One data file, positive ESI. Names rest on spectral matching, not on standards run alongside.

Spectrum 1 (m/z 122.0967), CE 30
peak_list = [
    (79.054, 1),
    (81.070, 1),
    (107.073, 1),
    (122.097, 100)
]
Composition C8H12N+; not identified further. Elutes at 75 s.
Peak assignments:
- m/z 122.097 precursor
- m/z 107.073 C7H9N+•
- m/z 81.070 C6H9+ loss of C2H3N
- m/z 79.054 C6H7+ loss of C2H5N

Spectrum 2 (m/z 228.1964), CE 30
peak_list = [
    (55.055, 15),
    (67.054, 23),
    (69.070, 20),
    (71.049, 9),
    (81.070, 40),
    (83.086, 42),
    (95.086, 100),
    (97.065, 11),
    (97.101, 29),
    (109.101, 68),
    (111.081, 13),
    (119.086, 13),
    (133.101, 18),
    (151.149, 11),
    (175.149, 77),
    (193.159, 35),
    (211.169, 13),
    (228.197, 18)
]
Composition C13H26NO2+; not identified further. Likely class: Fatty Acyls. Elutes at 72 s.
Peak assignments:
- m/z 228.197 precursor
- m/z 211.169 C13H23O2+ loss of NH3
- m/z 193.159 C13H21O+ loss of H2O + NH3
- m/z 175.149 C13H19+ loss of 2 H2O + NH3
- m/z 151.149 C11H19+ loss of C2H7NO2
- m/z 133.101 C10H13+ loss of C3H13NO2
- m/z 119.086 C9H11+
- m/z 111.081 C7H11O+
- m/z 109.101 C8H13+
- m/z 97.101 C7H13+
- m/z 97.065 C6H9O+
- m/z 95.086 C7H11+
- m/z 83.086 C6H11+
- m/z 81.070 C6H9+
- m/z 71.049 C4H7O+
- m/z 69.070 C5H9+
- m/z 67.054 C5H7+
- m/z 55.055 C4H7+

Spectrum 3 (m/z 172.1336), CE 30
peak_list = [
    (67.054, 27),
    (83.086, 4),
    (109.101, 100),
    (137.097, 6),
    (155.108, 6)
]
Ion C9H18NO2+, likely [M+NH4]+ of C9H14O2; structure open. Elutes at 77 s.
Peak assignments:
- m/z 155.108 C9H15O2+ loss of NH3
- m/z 137.097 C9H13O+ loss of H2O + NH3
- m/z 109.101 C8H13+ loss of CH5NO2
- m/z 83.086 C6H11+ loss of C3H7NO2
- m/z 67.054 C5H7+

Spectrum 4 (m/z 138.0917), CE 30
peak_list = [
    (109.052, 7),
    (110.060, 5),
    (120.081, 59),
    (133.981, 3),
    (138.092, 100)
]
Ion C8H12NO+, likely [M+H]+ of C8H11NO; structure open. Elutes at 78 s.
Peak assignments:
- m/z 138.092 precursor
- m/z 120.081 C8H10N+ loss of H2O
- m/z 110.060 C6H8NO+ loss of C2H4
- m/z 109.052 C6H7NO+•

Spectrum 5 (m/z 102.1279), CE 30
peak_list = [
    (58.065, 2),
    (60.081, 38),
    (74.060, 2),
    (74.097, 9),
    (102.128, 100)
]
Composition C6H16N+; not identified further. Likely class: Organonitrogen compounds. Elutes at 72 s.
Peak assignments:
- m/z 102.128 precursor
- m/z 74.097 C4H12N+ loss of C2H4
- m/z 60.081 C3H10N+ loss of C3H6
- m/z 58.065 C3H8N+ loss of C3H8

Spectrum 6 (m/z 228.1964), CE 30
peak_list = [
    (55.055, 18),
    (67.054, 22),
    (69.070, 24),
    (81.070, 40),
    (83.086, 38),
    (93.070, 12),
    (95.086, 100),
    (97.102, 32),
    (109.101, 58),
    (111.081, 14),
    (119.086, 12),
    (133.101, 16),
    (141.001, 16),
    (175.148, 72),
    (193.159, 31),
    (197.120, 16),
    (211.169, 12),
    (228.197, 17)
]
Composition C13H26NO2+; not identified further. Likely class: Fatty Acyls. Elutes at 79 s.
Peak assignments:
- m/z 228.197 precursor
- m/z 211.169 C13H23O2+ loss of NH3
- m/z 193.159 C13H21O+ loss of H2O + NH3
- m/z 175.148 C13H19+ loss of 2 H2O + NH3
- m/z 133.101 C10H13+ loss of C3H13NO2
- m/z 119.086 C9H11+
- m/z 111.081 C7H11O+
- m/z 109.101 C8H13+
- m/z 97.102 C7H13+
- m/z 95.086 C7H11+
- m/z 93.070 C7H9+
- m/z 83.086 C6H11+
- m/z 81.070 C6H9+
- m/z 69.070 C5H9+
- m/z 67.054 C5H7+
- m/z 55.055 C4H7+

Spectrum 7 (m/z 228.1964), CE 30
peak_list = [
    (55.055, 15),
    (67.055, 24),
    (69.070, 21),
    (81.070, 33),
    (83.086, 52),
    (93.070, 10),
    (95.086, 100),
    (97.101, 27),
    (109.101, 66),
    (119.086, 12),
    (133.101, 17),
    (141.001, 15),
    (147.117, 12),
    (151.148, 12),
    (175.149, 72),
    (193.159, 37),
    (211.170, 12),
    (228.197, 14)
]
Composition C13H26NO2+; not identified further. Likely class: Fatty Acyls. Elutes at 75 s.
Peak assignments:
- m/z 228.197 precursor
- m/z 211.170 C13H23O2+ loss of NH3
- m/z 193.159 C13H21O+ loss of H2O + NH3
- m/z 175.149 C13H19+ loss of 2 H2O + NH3
- m/z 151.148 C11H19+ loss of C2H7NO2
- m/z 147.117 C11H15+ loss of C2H11NO2
- m/z 133.101 C10H13+ loss of C3H13NO2
- m/z 119.086 C9H11+
- m/z 109.101 C8H13+
- m/z 97.101 C7H13+
- m/z 95.086 C7H11+
- m/z 93.070 C7H9+
- m/z 83.086 C6H11+
- m/z 81.070 C6H9+
- m/z 69.070 C5H9+
- m/z 67.055 C5H7+
- m/z 55.055 C4H7+

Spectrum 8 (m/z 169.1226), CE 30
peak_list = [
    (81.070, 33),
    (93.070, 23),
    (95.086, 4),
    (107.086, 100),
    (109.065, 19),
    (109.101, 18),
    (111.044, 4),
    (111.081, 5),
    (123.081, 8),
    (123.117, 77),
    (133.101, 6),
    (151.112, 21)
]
Composition C10H17O2+; not identified further. Elutes at 75 s.
Peak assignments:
- m/z 151.112 C10H15O+ loss of H2O
- m/z 133.101 C10H13+ loss of 2 H2O
- m/z 123.117 C9H15+ loss of CH2O2
- m/z 123.081 C8H11O+ loss of C2H6O
- m/z 111.081 C7H11O+ loss of C3H6O
- m/z 111.044 C6H7O2+ loss of C4H10
- m/z 109.101 C8H13+ loss of C2H4O2
- m/z 109.065 C7H9O+ loss of C3H8O
- m/z 107.086 C8H11+ loss of C2H6O2
- m/z 95.086 C7H11+ loss of C3H6O2
- m/z 93.070 C7H9+ loss of C3H8O2
- m/z 81.070 C6H9+ loss of C4H8O2

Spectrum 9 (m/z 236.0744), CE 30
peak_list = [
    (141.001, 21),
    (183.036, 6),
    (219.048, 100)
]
Composition C12H14NO2S+; not identified further. Elutes at 81 s.
Peak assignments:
- m/z 219.048 C12H11O2S+ loss of NH3
- m/z 141.001 C6H5O2S+ loss of C6H9N

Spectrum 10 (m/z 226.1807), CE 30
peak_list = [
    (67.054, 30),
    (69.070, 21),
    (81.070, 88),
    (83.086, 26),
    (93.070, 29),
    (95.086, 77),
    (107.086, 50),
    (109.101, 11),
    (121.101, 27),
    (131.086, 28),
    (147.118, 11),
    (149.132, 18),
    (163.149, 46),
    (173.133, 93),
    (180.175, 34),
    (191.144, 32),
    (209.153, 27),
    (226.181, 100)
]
Composition C13H24NO2+; not identified further. Elutes at 76 s.
Peak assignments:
- m/z 226.181 precursor
- m/z 209.153 C13H21O2+ loss of NH3
- m/z 191.144 C13H19O+ loss of H2O + NH3
- m/z 180.175 C12H22N+ loss of CH2O2
- m/z 173.133 C13H17+ loss of 2 H2O + NH3
- m/z 163.149 C12H19+ loss of CH5NO2
- m/z 149.132 C11H17+ loss of C2H7NO2
- m/z 147.118 C11H15+ loss of C2H9NO2
- m/z 131.086 C10H11+ loss of C3H13NO2
- m/z 121.101 C9H13+
- m/z 109.101 C8H13+
- m/z 107.086 C8H11+
- m/z 95.086 C7H11+
- m/z 93.070 C7H9+
- m/z 83.086 C6H11+
- m/z 81.070 C6H9+
- m/z 69.070 C5H9+
- m/z 67.054 C5H7+

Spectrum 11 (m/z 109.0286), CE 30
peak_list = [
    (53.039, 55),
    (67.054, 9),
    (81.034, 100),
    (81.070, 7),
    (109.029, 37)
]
Composition C6H5O2+; not identified further. Elutes at 71 s.
Structure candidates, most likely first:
- 1,4-benzoquinone, O=C1C=CC(=O)C=C1 as [M+H]+, p=0.27
- 5-Hydroxymethyl-2-furancarboxaldehyde, O=Cc1ccc(CO)o1 as [M+H-H2O]+, p=0.10
- 1,2-Benzoquinone, O=C1C=CC=CC1=O as [M+H]+, p=0.06
- other, p=0.57
Peak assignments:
- m/z 109.029 precursor
- m/z 81.034 C5H5O+ loss of CO
- m/z 53.039 C4H5+ loss of C2O2

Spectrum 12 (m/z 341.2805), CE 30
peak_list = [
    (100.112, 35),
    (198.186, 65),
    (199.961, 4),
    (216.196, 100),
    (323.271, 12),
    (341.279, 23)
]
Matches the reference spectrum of CUDA (internal standard). Formula C19H36N2O3, ion [M+H]+, structure O=C(O)CCCCCCCCCCCN=C(O)NC1CCCCC1. Chain, branch and double-bond positions are not determined. Class: Lipids and lipid-like molecules > Fatty Acyls. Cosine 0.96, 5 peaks. Elutes at 75 s.
Peak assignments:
- m/z 341.279 precursor
- m/z 323.271 C19H35N2O2+ loss of H2O
- m/z 216.196 C12H26NO2+
- m/z 198.186 C12H24NO+
- m/z 100.112 C6H14N+

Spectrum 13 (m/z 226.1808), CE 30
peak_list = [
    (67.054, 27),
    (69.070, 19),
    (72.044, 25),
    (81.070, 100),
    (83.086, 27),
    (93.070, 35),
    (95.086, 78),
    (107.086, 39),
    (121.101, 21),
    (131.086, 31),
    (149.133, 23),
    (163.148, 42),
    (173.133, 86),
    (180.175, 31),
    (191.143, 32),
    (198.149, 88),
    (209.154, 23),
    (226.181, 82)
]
Composition C13H24NO2+; not identified further. Elutes at 80 s.
Peak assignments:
- m/z 226.181 precursor
- m/z 209.154 C13H21O2+ loss of NH3
- m/z 198.149 C11H20NO2+ loss of C2H4
- m/z 191.143 C13H19O+ loss of H2O + NH3
- m/z 180.175 C12H22N+ loss of CH2O2
- m/z 173.133 C13H17+ loss of 2 H2O + NH3
- m/z 163.148 C12H19+ loss of CH5NO2
- m/z 149.133 C11H17+ loss of C2H7NO2
- m/z 131.086 C10H11+ loss of C3H13NO2
- m/z 121.101 C9H13+
- m/z 107.086 C8H11+
- m/z 95.086 C7H11+
- m/z 93.070 C7H9+
- m/z 83.086 C6H11+
- m/z 81.070 C6H9+
- m/z 72.044 C3H6NO+
- m/z 69.070 C5H9+
- m/z 67.054 C5H7+

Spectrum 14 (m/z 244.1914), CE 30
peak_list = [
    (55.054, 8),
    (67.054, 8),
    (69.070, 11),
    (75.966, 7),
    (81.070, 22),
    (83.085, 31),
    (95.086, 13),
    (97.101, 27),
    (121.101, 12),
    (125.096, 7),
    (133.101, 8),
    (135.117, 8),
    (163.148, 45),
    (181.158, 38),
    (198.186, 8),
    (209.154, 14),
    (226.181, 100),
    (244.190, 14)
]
Ion C13H26NO3+, likely [M+H]+ of C13H25NO3; structure open. Likely class: Fatty Acyls. Elutes at 75 s.
Structure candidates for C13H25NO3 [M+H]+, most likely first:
- 12-formamidododecanoic acid, O=CNCCCCCCCCCCCC(=O)O, p=0.16
- N-Undecanoylglycine, CCCCCCCCCCC(=O)NCC(=O)O, p=0.09
- 13-amino-13-oxotridecanoic acid, NC(=O)CCCCCCCCCCCC(=O)O (in silico), p=0.03
- other, p=0.72
Peak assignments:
- m/z 244.190 precursor
- m/z 226.181 C13H24NO2+ loss of H2O
- m/z 209.154 C13H21O2+ loss of H2O + NH3
- m/z 198.186 C12H24NO+ loss of CH2O2
- m/z 181.158 C12H21O+ loss of CH5NO2
- m/z 163.148 C12H19+ loss of CH7NO3
- m/z 135.117 C10H15+
- m/z 133.101 C10H13+
- m/z 125.096 C8H13O+
- m/z 121.101 C9H13+
- m/z 97.101 C7H13+
- m/z 95.086 C7H11+
- m/z 83.085 C6H11+
- m/z 81.070 C6H9+
- m/z 69.070 C5H9+
- m/z 67.054 C5H7+
- m/z 55.054 C4H7+

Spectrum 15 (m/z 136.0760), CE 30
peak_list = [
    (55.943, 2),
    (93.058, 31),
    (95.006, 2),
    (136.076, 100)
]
Composition C8H10NO+; not identified further. Elutes at 74 s.
Peak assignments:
- m/z 136.076 precursor
- m/z 93.058 C6H7N+•

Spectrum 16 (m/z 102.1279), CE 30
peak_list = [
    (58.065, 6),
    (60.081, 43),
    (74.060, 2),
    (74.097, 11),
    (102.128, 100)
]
Composition C6H16N+; not identified further. Likely class: Organonitrogen compounds. Elutes at 76 s.
Peak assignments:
- m/z 102.128 precursor
- m/z 74.097 C4H12N+ loss of C2H4
- m/z 60.081 C3H10N+ loss of C3H6
- m/z 58.065 C3H8N+ loss of C3H8

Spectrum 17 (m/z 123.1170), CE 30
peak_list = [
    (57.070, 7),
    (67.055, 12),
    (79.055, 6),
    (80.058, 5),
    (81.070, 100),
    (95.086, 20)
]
Composition C9H15+; not identified further. Elutes at 76 s.
Peak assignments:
- m/z 95.086 C7H11+ loss of C2H4
- m/z 81.070 C6H9+ loss of C3H6
- m/z 79.055 C6H7+ loss of C3H8
- m/z 67.055 C5H7+ loss of C4H8
- m/z 57.070 C4H9+ loss of C5H6

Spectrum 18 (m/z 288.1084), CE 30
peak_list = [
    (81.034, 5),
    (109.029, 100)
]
Composition C12H18NO7+; not identified further. Elutes at 83 s.
Peak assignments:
- m/z 109.029 C6H5O2+
- m/z 81.034 C5H5O+

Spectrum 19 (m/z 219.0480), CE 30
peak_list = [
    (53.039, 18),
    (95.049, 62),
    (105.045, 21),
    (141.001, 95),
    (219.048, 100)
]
Ion C12H11O2S+, likely [M+H]+ of C12H10O2S; structure open. Likely class: Benzene and substituted derivatives. Elutes at 75 s.
Structure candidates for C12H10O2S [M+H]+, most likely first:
- Diphenylsulfone, O=S(=O)(c1ccccc1)c1ccccc1, p=0.45
- other, p=0.55
Peak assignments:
- m/z 219.048 precursor
- m/z 141.001 C6H5O2S+ loss of C6H6
- m/z 95.049 C6H7O+
- m/z 53.039 C4H5+

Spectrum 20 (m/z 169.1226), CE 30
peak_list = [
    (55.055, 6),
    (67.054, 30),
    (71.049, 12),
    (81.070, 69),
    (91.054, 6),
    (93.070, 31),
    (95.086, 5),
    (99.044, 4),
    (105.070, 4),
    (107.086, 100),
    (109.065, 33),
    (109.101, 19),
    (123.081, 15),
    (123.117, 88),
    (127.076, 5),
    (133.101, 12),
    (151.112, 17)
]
Composition C10H17O2+; not identified further. Elutes at 72 s.
Peak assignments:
- m/z 151.112 C10H15O+ loss of H2O
- m/z 133.101 C10H13+ loss of 2 H2O
- m/z 127.076 C7H11O2+ loss of C3H6
- m/z 123.117 C9H15+ loss of CH2O2
- m/z 123.081 C8H11O+ loss of C2H6O
- m/z 109.101 C8H13+ loss of C2H4O2
- m/z 109.065 C7H9O+ loss of C3H8O
- m/z 107.086 C8H11+ loss of C2H6O2
- m/z 105.070 C8H9+ loss of C2H8O2
- m/z 99.044 C5H7O2+ loss of C5H10
- m/z 95.086 C7H11+ loss of C3H6O2
- m/z 93.070 C7H9+ loss of C3H8O2
- m/z 91.054 C7H7+ loss of C3H10O2
- m/z 81.070 C6H9+ loss of C4H8O2
- m/z 71.049 C4H7O+ loss of C6H10O
- m/z 67.054 C5H7+
- m/z 55.055 C4H7+

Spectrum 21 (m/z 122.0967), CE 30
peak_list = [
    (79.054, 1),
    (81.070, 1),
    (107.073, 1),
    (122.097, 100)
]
Composition C8H12N+; not identified further. Elutes at 78 s.
Peak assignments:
- m/z 122.097 precursor
- m/z 107.073 C7H9N+•
- m/z 81.070 C6H9+ loss of C2H3N
- m/z 79.054 C6H7+ loss of C2H5N

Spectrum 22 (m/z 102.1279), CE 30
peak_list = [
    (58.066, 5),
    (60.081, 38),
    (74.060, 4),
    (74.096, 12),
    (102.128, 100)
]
Composition C6H16N+; not identified further. Likely class: Organonitrogen compounds. Elutes at 79 s.
Peak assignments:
- m/z 102.128 precursor
- m/z 74.096 C4H12N+ loss of C2H4
- m/z 60.081 C3H10N+ loss of C3H6
- m/z 58.066 C3H8N+ loss of C3H8

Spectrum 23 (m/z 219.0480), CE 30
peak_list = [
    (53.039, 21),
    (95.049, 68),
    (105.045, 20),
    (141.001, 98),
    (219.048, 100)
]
Ion C12H11O2S+, likely [M+H]+ of C12H10O2S; structure open. Likely class: Benzene and substituted derivatives. Elutes at 82 s.
Structure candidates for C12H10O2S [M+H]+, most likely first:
- Diphenylsulfone, O=S(=O)(c1ccccc1)c1ccccc1, p=0.45
- other, p=0.55
Peak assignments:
- m/z 219.048 precursor
- m/z 141.001 C6H5O2S+ loss of C6H6
- m/z 95.049 C6H7O+
- m/z 53.039 C4H5+

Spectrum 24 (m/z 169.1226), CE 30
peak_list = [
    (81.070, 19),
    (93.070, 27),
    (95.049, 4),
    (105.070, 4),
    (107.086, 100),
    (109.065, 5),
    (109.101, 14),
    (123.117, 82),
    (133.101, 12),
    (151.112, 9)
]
Composition C10H17O2+; not identified further. Elutes at 79 s.
Peak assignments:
- m/z 151.112 C10H15O+ loss of H2O
- m/z 133.101 C10H13+ loss of 2 H2O
- m/z 123.117 C9H15+ loss of CH2O2
- m/z 109.101 C8H13+ loss of C2H4O2
- m/z 109.065 C7H9O+ loss of C3H8O
- m/z 107.086 C8H11+ loss of C2H6O2
- m/z 105.070 C8H9+ loss of C2H8O2
- m/z 95.049 C6H7O+ loss of C4H10O
- m/z 93.070 C7H9+ loss of C3H8O2
- m/z 81.070 C6H9+ loss of C4H8O2

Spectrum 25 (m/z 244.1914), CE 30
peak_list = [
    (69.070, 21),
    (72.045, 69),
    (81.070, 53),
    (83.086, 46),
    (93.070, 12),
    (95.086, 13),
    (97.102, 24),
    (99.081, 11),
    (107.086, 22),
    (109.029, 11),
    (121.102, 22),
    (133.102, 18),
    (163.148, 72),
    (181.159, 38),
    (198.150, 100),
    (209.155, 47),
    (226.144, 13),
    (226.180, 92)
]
Ion C13H26NO3+, likely [M+H]+ of C13H25NO3; structure open. Elutes at 79 s.
Structure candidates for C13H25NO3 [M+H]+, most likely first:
- 12-formamidododecanoic acid, O=CNCCCCCCCCCCCC(=O)O, p=0.15
- N-Undecanoylglycine, CCCCCCCCCCC(=O)NCC(=O)O, p=0.09
- 13-amino-13-oxotridecanoic acid, NC(=O)CCCCCCCCCCCC(=O)O (in silico), p=0.03
- other, p=0.73
Peak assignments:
- m/z 226.180 C13H24NO2+ loss of H2O
- m/z 209.155 C13H21O2+ loss of H2O + NH3
- m/z 198.150 C11H20NO2+ loss of C2H6O
- m/z 181.159 C12H21O+ loss of CH5NO2
- m/z 163.148 C12H19+ loss of CH7NO3
- m/z 133.102 C10H13+
- m/z 121.102 C9H13+
- m/z 109.029 C6H5O2+
- m/z 107.086 C8H11+
- m/z 99.081 C6H11O+
- m/z 97.102 C7H13+
- m/z 95.086 C7H11+
- m/z 93.070 C7H9+
- m/z 83.086 C6H11+
- m/z 81.070 C6H9+
- m/z 72.045 C3H6NO+
- m/z 69.070 C5H9+

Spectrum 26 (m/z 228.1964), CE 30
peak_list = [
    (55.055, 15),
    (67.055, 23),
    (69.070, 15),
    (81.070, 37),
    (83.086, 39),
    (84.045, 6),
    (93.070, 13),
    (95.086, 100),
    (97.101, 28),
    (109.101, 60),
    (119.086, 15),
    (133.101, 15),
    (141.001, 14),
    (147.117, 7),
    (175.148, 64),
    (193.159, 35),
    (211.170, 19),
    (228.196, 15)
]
Composition C13H26NO2+; not identified further. Likely class: Fatty Acyls. Elutes at 82 s.
Peak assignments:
- m/z 228.196 precursor
- m/z 211.170 C13H23O2+ loss of NH3
- m/z 193.159 C13H21O+ loss of H2O + NH3
- m/z 175.148 C13H19+ loss of 2 H2O + NH3
- m/z 147.117 C11H15+ loss of C2H11NO2
- m/z 133.101 C10H13+ loss of C3H13NO2
- m/z 119.086 C9H11+
- m/z 109.101 C8H13+
- m/z 97.101 C7H13+
- m/z 95.086 C7H11+
- m/z 93.070 C7H9+
- m/z 84.045 C4H6NO+
- m/z 83.086 C6H11+
- m/z 81.070 C6H9+
- m/z 69.070 C5H9+
- m/z 67.055 C5H7+
- m/z 55.055 C4H7+

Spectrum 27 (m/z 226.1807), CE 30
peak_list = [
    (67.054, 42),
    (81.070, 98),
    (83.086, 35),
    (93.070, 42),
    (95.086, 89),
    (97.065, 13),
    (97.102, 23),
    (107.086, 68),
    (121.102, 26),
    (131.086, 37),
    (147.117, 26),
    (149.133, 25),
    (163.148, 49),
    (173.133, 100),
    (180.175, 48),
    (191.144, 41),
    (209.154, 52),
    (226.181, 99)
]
Composition C13H24NO2+; not identified further. Elutes at 73 s.
Peak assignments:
- m/z 226.181 precursor
- m/z 209.154 C13H21O2+ loss of NH3
- m/z 191.144 C13H19O+ loss of H2O + NH3
- m/z 180.175 C12H22N+ loss of CH2O2
- m/z 173.133 C13H17+ loss of 2 H2O + NH3
- m/z 163.148 C12H19+ loss of CH5NO2
- m/z 149.133 C11H17+ loss of C2H7NO2
- m/z 147.117 C11H15+ loss of C2H9NO2
- m/z 131.086 C10H11+ loss of C3H13NO2
- m/z 121.102 C9H13+
- m/z 107.086 C8H11+
- m/z 97.102 C7H13+
- m/z 97.065 C6H9O+
- m/z 95.086 C7H11+
- m/z 93.070 C7H9+
- m/z 83.086 C6H11+
- m/z 81.070 C6H9+
- m/z 67.054 C5H7+

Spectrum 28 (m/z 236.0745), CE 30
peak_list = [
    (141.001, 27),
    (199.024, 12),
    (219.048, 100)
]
Composition C12H14NO2S+; not identified further. Elutes at 78 s.
Peak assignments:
- m/z 219.048 C12H11O2S+ loss of NH3
- m/z 141.001 C6H5O2S+ loss of C6H9N

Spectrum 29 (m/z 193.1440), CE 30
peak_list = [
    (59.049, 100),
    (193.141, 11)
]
Ion C9H21O4+, likely [M+H]+ of C9H20O4; structure open. Likely class: Organooxygen compounds. Elutes at 75 s.
Structure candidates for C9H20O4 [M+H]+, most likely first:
- 2-[2-(2-hydroxypropoxy)propoxy]propan-1-ol, CC(O)COC(C)COC(C)CO, p=0.34
- 3-[3-(3-hydroxypropoxy)propoxy]propan-1-ol, OCCCOCCCOCCCO, p=0.28
- 1-[2-(2-hydroxypropoxy)propoxy]propan-2-ol, CC(O)COCC(C)OCC(C)O, p=0.05
- other, p=0.33
Peak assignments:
- m/z 59.049 C3H7O+

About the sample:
Organism or sample type: Homo sapiens
Instrument: Thermo Q Exactive Plus Orbitrap
Sample: time: time point 1; material: jejunum lumen supernatant; method: HILIC, positive mode; factor: Time point 1
Dataset: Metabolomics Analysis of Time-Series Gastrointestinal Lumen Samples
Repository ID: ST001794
